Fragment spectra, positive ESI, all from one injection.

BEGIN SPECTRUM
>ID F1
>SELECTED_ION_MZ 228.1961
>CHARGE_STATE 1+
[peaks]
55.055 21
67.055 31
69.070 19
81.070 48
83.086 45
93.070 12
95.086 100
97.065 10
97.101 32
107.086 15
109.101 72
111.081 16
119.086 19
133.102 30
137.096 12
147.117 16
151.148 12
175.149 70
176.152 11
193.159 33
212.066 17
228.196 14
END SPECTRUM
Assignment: The ion is C13H26NO2+. Likely class: Fatty Acyls. It comes off at 244 s.
Fragment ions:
228.196 = precursor
193.159 = C13H21O+ (loss of H2O + NH3)
175.149 = C13H19+ (loss of 2 H2O + NH3)
151.148 = C11H19+ (loss of C2H7NO2)
147.117 = C11H15+ (loss of C2H11NO2)
133.102 = C10H13+ (loss of C3H13NO2)
119.086 = C9H11+
111.081 = C7H11O+
109.101 = C8H13+
107.086 = C8H11+
97.101 = C7H13+
97.065 = C6H9O+
95.086 = C7H11+
93.070 = C7H9+
83.086 = C6H11+
81.070 = C6H9+
69.070 = C5H9+
67.055 = C5H7+
55.055 = C4H7+

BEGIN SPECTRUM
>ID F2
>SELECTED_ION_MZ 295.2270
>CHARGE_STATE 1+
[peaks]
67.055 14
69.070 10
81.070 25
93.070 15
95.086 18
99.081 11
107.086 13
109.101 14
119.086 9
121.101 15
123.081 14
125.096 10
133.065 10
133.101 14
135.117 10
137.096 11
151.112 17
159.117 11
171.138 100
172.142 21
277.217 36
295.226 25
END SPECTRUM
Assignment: The ion is C18H31O3+. It comes off at 246 s.
Fragment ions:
295.226 = precursor
277.217 = C18H29O2+ (loss of H2O)
171.138 = C10H19O2+
159.117 = C12H15+
151.112 = C10H15O+
137.096 = C9H13O+
135.117 = C10H15+
133.101 = C10H13+
133.065 = C9H9O+
125.096 = C8H13O+
123.081 = C8H11O+
121.101 = C9H13+
119.086 = C9H11+
109.101 = C8H13+
107.086 = C8H11+
99.081 = C6H11O+
95.086 = C7H11+
93.070 = C7H9+
81.070 = C6H9+
69.070 = C5H9+
67.055 = C5H7+

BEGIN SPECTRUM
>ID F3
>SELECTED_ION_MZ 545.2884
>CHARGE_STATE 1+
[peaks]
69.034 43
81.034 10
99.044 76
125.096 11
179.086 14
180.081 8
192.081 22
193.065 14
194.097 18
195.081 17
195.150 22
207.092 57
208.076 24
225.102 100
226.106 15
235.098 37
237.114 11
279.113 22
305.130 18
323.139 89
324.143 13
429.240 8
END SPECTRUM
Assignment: Likely formula C30H36N6O4 ([M+H]+, ion C30H37N6O4+). It comes off at 247 s.
Fragment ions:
429.240 = C25H29N6O+
323.139 = C19H19N2O3+
305.130 = C19H17N2O2+
279.113 = C17H15N2O2+
237.114 = C14H13N4+
235.098 = C14H11N4+
225.102 = C14H13N2O+
208.076 = C14H10NO+
207.092 = C14H11N2+
195.150 = C11H19N2O+
195.081 = C14H11O+
194.097 = C14H12N+
193.065 = C14H9O+
192.081 = C14H10N+
180.081 = C13H10N+
179.086 = C14H11+
125.096 = C8H13O+
99.044 = C5H7O2+
81.034 = C5H5O+
69.034 = C4H5O+

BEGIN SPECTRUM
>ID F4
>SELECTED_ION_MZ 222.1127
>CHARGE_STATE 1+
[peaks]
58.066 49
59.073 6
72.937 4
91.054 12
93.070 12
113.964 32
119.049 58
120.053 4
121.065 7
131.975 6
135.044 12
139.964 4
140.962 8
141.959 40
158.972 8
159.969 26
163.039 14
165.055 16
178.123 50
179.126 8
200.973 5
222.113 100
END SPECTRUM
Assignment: The ion is C12H16NO3+. It comes off at 250 s.
Fragment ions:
222.113 = precursor
178.123 = C11H16NO+ (loss of CO2)
165.055 = C9H9O3+ (loss of C3H7N)
163.039 = C9H7O3+ (loss of C3H9N)
135.044 = C8H7O2+ (loss of C4H9NO)
121.065 = C8H9O+
119.049 = C8H7O+
93.070 = C7H9+
91.054 = C7H7+
58.066 = C3H8N+

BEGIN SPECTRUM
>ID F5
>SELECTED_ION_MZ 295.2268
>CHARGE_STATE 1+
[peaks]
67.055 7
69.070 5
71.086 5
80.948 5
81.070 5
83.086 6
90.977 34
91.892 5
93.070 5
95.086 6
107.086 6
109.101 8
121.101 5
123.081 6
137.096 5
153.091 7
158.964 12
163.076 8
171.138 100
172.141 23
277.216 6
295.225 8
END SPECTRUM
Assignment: The ion is C18H31O3+. It comes off at 257 s.
Fragment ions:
295.225 = precursor
277.216 = C18H29O2+ (loss of H2O)
171.138 = C10H19O2+
153.091 = C9H13O2+
137.096 = C9H13O+
123.081 = C8H11O+
121.101 = C9H13+
109.101 = C8H13+
107.086 = C8H11+
95.086 = C7H11+
93.070 = C7H9+
83.086 = C6H11+
81.070 = C6H9+
71.086 = C5H11+
69.070 = C5H9+
67.055 = C5H7+

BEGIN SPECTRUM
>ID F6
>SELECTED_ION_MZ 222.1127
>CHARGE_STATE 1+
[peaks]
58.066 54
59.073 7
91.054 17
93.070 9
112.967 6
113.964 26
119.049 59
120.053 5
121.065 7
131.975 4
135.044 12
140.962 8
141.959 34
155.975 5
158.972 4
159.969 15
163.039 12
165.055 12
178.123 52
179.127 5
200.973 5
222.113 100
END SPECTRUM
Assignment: The ion is C12H16NO3+. It comes off at 260 s.
Fragment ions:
222.113 = precursor
178.123 = C11H16NO+ (loss of CO2)
165.055 = C9H9O3+ (loss of C3H7N)
163.039 = C9H7O3+ (loss of C3H9N)
135.044 = C8H7O2+ (loss of C4H9NO)
121.065 = C8H9O+
119.049 = C8H7O+
93.070 = C7H9+
91.054 = C7H7+
58.066 = C3H8N+

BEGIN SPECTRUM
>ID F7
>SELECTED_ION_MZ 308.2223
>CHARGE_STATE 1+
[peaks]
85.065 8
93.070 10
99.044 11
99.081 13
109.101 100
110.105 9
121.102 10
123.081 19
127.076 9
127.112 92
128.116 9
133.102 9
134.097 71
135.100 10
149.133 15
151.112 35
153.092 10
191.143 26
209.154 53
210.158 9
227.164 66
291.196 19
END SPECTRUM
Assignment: The ion is C18H30NO3+. It comes off at 277 s.
Fragment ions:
291.196 = C18H27O3+ (loss of NH3)
227.164 = C13H23O3+ (loss of C5H7N)
209.154 = C13H21O2+ (loss of C5H9NO)
191.143 = C13H19O+
153.092 = C9H13O2+
151.112 = C10H15O+
149.133 = C11H17+
134.097 = C9H12N+
133.102 = C10H13+
127.112 = C8H15O+
127.076 = C7H11O2+
123.081 = C8H11O+
121.102 = C9H13+
109.101 = C8H13+
99.081 = C6H11O+
99.044 = C5H7O2+
93.070 = C7H9+
85.065 = C5H9O+

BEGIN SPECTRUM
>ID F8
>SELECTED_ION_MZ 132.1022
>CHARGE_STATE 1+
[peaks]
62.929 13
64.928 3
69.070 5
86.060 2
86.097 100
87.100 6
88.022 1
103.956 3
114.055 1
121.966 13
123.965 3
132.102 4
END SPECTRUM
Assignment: Likely formula C6H13NO2 ([M+H]+, ion C6H14NO2+). Likely class: Carboxylic acids and derivatives. It comes off at 280 s.
Chance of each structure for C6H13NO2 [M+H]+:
Leucine, CC(C)CC(N)C(=O)O, p=34%
Isoleucine, CCC(C)C(N)C(=O)O, p=13%
not listed, p=53%
Fragment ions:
132.102 = precursor
86.097 = C5H12N+ (loss of CH2O2)
69.070 = C5H9+ (loss of CH5NO2)

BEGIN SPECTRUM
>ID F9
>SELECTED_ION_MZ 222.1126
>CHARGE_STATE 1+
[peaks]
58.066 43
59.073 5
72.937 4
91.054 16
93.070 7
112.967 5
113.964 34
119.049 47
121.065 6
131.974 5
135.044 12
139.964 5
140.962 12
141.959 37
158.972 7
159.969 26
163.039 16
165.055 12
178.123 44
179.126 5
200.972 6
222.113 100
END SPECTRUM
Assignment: The ion is C12H16NO3+. It comes off at 282 s.
Fragment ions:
222.113 = precursor
178.123 = C11H16NO+ (loss of CO2)
165.055 = C9H9O3+ (loss of C3H7N)
163.039 = C9H7O3+ (loss of C3H9N)
135.044 = C8H7O2+ (loss of C4H9NO)
121.065 = C8H9O+
119.049 = C8H7O+
93.070 = C7H9+
91.054 = C7H7+
58.066 = C3H8N+

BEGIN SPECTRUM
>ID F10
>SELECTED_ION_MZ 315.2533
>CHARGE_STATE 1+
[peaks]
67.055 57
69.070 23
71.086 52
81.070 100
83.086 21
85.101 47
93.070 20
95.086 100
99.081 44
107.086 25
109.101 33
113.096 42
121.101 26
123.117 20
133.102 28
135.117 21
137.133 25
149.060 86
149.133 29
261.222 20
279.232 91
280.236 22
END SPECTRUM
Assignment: Likely formula C18H34O4 ([M+H]+, ion C18H35O4+). It comes off at 288 s.
Fragment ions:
279.232 = C18H31O2+ (loss of 2 H2O)
261.222 = C18H29O+ (loss of 3 H2O)
149.133 = C11H17+
137.133 = C10H17+
135.117 = C10H15+
133.102 = C10H13+
123.117 = C9H15+
121.101 = C9H13+
113.096 = C7H13O+
109.101 = C8H13+
107.086 = C8H11+
99.081 = C6H11O+
95.086 = C7H11+
93.070 = C7H9+
85.101 = C6H13+
83.086 = C6H11+
81.070 = C6H9+
71.086 = C5H11+
69.070 = C5H9+
67.055 = C5H7+

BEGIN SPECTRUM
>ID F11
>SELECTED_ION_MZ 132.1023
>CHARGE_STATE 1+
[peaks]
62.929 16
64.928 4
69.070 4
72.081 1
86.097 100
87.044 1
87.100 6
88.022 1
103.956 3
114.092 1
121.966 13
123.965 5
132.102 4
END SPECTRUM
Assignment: Likely formula C6H13NO2 ([M+H]+, ion C6H14NO2+). Likely class: Carboxylic acids and derivatives. It comes off at 291 s.
Chance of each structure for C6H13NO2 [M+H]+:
Leucine, CC(C)CC(N)C(=O)O, p=34%
Isoleucine, CCC(C)C(N)C(=O)O, p=13%
not listed, p=53%
Fragment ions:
132.102 = precursor
86.097 = C5H12N+ (loss of CH2O2)

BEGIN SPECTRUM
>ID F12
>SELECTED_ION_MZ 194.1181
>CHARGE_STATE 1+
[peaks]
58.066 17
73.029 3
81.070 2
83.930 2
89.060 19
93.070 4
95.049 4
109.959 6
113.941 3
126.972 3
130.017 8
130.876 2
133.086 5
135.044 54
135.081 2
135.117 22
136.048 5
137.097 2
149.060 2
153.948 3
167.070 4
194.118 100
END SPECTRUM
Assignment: The ion is C11H16NO2+. It comes off at 294 s.
Chance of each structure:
(3-carboxyphenyl)methyl-trimethylazanium, C[N+](C)(C)Cc1cccc(C(=O)O)c1 as [M]+, p=22%
(4-carboxyphenyl)methyl-trimethylazanium, C[N+](C)(C)Cc1ccc(C(=O)O)cc1 as [M]+, p=17%
1,3-Benzodioxolylbutanamine, CCC(N)Cc1ccc2c(c1)OCO2 as [M+H]+, p=11%
C[N+](C)(C)CC(=O)c1ccc(O)cc1 as [M]+ (in silico), p=3%
not listed, p=47%
Fragment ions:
194.118 = precursor
149.060 = C9H9O2+ (loss of C2H7N)
137.097 = C9H13O+ (loss of C2H3NO)
135.117 = C10H15+ (loss of CHNO2)
135.044 = C8H7O2+ (loss of C3H9N)
95.049 = C6H7O+ (loss of C5H9NO)
93.070 = C7H9+
81.070 = C6H9+
73.029 = C3H5O2+
58.066 = C3H8N+

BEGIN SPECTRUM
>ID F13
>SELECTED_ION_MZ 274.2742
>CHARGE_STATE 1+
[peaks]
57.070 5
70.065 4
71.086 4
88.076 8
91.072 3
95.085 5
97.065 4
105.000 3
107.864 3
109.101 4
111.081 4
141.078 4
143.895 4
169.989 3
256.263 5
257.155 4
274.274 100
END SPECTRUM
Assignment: The ion is C16H36NO2+. It comes off at 297 s.
Chance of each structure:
Palmitic acid, CCCCCCCCCCCCCCCC(=O)O as [M+NH4]+, p=19%
Lauryldiethanolamine, CCCCCCCCCCCCN(CCO)CCO as [M+H]+, p=12%
not listed, p=69%
Fragment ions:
274.274 = precursor
256.263 = C16H34NO+ (loss of H2O)
111.081 = C7H11O+
109.101 = C8H13+
97.065 = C6H9O+
95.085 = C7H11+
88.076 = C4H10NO+
71.086 = C5H11+
70.065 = C4H8N+
57.070 = C4H9+

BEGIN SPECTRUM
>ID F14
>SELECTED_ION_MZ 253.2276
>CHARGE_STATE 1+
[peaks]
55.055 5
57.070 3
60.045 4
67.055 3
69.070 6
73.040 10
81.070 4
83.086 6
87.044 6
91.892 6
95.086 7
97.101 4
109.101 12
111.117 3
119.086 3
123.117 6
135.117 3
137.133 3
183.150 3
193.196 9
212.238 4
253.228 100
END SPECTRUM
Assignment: The ion is C15H29N2O+. It comes off at 299 s.
Fragment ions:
253.228 = precursor
193.196 = C14H25+ (loss of CH4N2O)
183.150 = C10H19N2O+ (loss of C5H10)
137.133 = C10H17+
135.117 = C10H15+
123.117 = C9H15+
119.086 = C9H11+
111.117 = C8H15+
109.101 = C8H13+
97.101 = C7H13+
95.086 = C7H11+
83.086 = C6H11+
81.070 = C6H9+
73.040 = C2H5N2O+
69.070 = C5H9+
67.055 = C5H7+
60.045 = C2H6NO+
57.070 = C4H9+
55.055 = C4H7+

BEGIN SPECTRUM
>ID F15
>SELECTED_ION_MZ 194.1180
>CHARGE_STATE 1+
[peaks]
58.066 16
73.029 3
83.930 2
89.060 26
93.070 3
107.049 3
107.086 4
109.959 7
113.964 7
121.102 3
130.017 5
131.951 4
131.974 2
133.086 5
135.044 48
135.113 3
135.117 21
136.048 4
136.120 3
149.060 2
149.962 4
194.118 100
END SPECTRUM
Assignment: The ion is C11H16NO2+. It comes off at 305 s.
Chance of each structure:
(3-carboxyphenyl)methyl-trimethylazanium, C[N+](C)(C)Cc1cccc(C(=O)O)c1 as [M]+, p=22%
(4-carboxyphenyl)methyl-trimethylazanium, C[N+](C)(C)Cc1ccc(C(=O)O)cc1 as [M]+, p=17%
1,3-Benzodioxolylbutanamine, CCC(N)Cc1ccc2c(c1)OCO2 as [M+H]+, p=11%
C[N+](C)(C)CC(=O)c1ccc(O)cc1 as [M]+ (in silico), p=3%
not listed, p=47%
Fragment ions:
194.118 = precursor
149.060 = C9H9O2+ (loss of C2H7N)
135.117 = C10H15+ (loss of CHNO2)
135.044 = C8H7O2+ (loss of C3H9N)
121.102 = C9H13+ (loss of C2H3NO2)
107.086 = C8H11+ (loss of C3H5NO2)
107.049 = C7H7O+ (loss of C4H9NO)
93.070 = C7H9+
73.029 = C3H5O2+
58.066 = C3H8N+

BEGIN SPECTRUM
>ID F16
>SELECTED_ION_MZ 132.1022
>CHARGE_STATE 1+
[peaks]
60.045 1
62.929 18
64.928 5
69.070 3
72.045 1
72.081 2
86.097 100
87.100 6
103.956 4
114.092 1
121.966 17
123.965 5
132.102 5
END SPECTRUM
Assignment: Likely formula C6H13NO2 ([M+H]+, ion C6H14NO2+). Likely class: Carboxylic acids and derivatives. It comes off at 306 s.
Chance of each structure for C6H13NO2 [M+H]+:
Leucine, CC(C)CC(N)C(=O)O, p=34%
Isoleucine, CCC(C)C(N)C(=O)O, p=13%
not listed, p=53%
Fragment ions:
132.102 = precursor
86.097 = C5H12N+ (loss of CH2O2)

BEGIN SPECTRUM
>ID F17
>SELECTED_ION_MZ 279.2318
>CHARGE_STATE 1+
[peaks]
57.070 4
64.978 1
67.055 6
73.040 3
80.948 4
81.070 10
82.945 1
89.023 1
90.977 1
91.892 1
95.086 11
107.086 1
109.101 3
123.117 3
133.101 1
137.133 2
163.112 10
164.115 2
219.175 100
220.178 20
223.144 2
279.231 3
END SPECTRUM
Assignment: The ion is C18H31O2+. It comes off at 312 s.
Fragment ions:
279.231 = precursor
219.175 = C15H23O+ (loss of C3H8O)
163.112 = C11H15O+
95.086 = C7H11+
81.070 = C6H9+
67.055 = C5H7+

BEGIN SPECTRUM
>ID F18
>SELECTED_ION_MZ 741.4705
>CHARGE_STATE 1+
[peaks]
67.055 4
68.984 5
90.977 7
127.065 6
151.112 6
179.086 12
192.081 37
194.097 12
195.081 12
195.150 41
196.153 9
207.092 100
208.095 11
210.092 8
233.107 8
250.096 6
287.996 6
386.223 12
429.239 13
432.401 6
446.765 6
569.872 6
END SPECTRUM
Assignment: No annotation. It comes off at 313 s.

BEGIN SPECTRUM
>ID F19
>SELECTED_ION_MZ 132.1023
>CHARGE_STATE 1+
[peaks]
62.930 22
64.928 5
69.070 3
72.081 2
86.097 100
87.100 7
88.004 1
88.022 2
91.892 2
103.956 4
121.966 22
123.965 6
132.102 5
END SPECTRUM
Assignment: Likely formula C6H13NO2 ([M+H]+, ion C6H14NO2+). Likely class: Carboxylic acids and derivatives. It comes off at 317 s.
Chance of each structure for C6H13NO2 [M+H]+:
Leucine, CC(C)CC(N)C(=O)O, p=34%
Isoleucine, CCC(C)C(N)C(=O)O, p=13%
not listed, p=53%
Fragment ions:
132.102 = precursor
86.097 = C5H12N+ (loss of CH2O2)

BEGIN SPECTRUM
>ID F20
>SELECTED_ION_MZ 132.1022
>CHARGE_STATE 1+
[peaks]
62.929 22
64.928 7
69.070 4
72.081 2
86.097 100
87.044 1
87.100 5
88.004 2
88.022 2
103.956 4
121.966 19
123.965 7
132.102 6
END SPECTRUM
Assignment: Likely formula C6H13NO2 ([M+H]+, ion C6H14NO2+). Likely class: Carboxylic acids and derivatives. It comes off at 333 s.
Chance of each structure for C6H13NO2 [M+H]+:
Leucine, CC(C)CC(N)C(=O)O, p=34%
Isoleucine, CCC(C)C(N)C(=O)O, p=13%
not listed, p=53%
Fragment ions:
132.102 = precursor
86.097 = C5H12N+ (loss of CH2O2)

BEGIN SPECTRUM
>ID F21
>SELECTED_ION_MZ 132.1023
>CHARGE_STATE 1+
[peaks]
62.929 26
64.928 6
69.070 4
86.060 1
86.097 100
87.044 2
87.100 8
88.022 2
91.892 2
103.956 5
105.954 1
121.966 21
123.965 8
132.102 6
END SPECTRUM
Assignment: Likely formula C6H13NO2 ([M+H]+, ion C6H14NO2+). Likely class: Carboxylic acids and derivatives. It comes off at 344 s.
Chance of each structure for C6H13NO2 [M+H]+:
Leucine, CC(C)CC(N)C(=O)O, p=34%
Isoleucine, CCC(C)C(N)C(=O)O, p=13%
not listed, p=53%
Fragment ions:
132.102 = precursor
86.097 = C5H12N+ (loss of CH2O2)

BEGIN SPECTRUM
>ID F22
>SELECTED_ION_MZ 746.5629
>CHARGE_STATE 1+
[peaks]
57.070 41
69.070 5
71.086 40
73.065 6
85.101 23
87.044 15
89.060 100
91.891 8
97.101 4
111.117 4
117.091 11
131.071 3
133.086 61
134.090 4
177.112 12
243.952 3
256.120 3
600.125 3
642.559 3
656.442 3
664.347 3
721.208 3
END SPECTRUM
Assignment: Likely formula C37H76O13 ([M+NH4]+, ion C37H80NO13+). Likely class: Organooxygen compounds. It comes off at 353 s.
Chance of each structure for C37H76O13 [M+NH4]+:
CCCCCCCCCCCCCOCCOCCOCCOCCOCCOCCOCCOCCOCCOCCOCCOCCO, p=30%
CC(C)CCCCCCCCCCOCCOCCOCCOCCOCCOCCOCCOCCOCCOCCOCCOCCO, p=6%
not listed, p=64%
Fragment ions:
177.112 = C8H17O4+
133.086 = C6H13O3+
117.091 = C6H13O2+
89.060 = C4H9O2+
87.044 = C4H7O2+
85.101 = C6H13+
73.065 = C4H9O+
71.086 = C5H11+
69.070 = C5H9+
57.070 = C4H9+

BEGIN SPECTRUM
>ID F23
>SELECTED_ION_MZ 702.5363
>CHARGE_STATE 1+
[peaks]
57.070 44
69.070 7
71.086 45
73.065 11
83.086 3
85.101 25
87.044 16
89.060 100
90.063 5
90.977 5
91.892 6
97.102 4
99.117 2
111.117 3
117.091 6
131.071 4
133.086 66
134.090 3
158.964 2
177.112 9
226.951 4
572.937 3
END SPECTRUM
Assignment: Likely formula C35H72O12 ([M+NH4]+, ion C35H76NO12+). Likely class: Organooxygen compounds. It comes off at 354 s.
Chance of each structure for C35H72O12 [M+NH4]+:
CCCCCCCCCCCCCOCCOCCOCCOCCOCCOCCOCCOCCOCCOCCOCCO, p=30%
CC(C)CCCCCCCCCCOCCOCCOCCOCCOCCOCCOCCOCCOCCOCCOCCO, p=8%
not listed, p=62%
Fragment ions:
177.112 = C8H17O4+
133.086 = C6H13O3+
131.071 = C6H11O3+
117.091 = C6H13O2+
89.060 = C4H9O2+
87.044 = C4H7O2+
85.101 = C6H13+
73.065 = C4H9O+
71.086 = C5H11+
69.070 = C5H9+
57.070 = C4H9+

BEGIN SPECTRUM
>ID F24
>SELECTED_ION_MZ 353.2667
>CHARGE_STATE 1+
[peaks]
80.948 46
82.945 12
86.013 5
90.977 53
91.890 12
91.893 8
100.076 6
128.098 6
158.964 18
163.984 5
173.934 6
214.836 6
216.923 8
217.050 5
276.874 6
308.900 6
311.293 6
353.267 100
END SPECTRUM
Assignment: Unassigned. It comes off at 355 s.

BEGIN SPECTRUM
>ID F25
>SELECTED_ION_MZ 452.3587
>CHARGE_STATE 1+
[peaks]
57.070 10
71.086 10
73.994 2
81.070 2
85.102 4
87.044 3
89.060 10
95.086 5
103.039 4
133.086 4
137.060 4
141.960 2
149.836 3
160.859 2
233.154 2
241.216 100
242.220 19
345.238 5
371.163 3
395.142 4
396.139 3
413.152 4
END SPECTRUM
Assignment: Likely formula C23H46O7 ([M+NH4]+, ion C23H50NO7+). Likely class: Fatty Acyls. It comes off at 357 s.
Fragment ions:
241.216 = C15H29O2+
95.086 = C7H11+
89.060 = C4H9O2+
85.102 = C6H13+
71.086 = C5H11+
57.070 = C4H9+

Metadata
Sample origin: Homo sapiens
Mass spectrometer: Q Exactive
Study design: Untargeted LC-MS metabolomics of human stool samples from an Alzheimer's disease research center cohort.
Sample: material: stool
Study: U19 Stanford ADRC Samples
Accession: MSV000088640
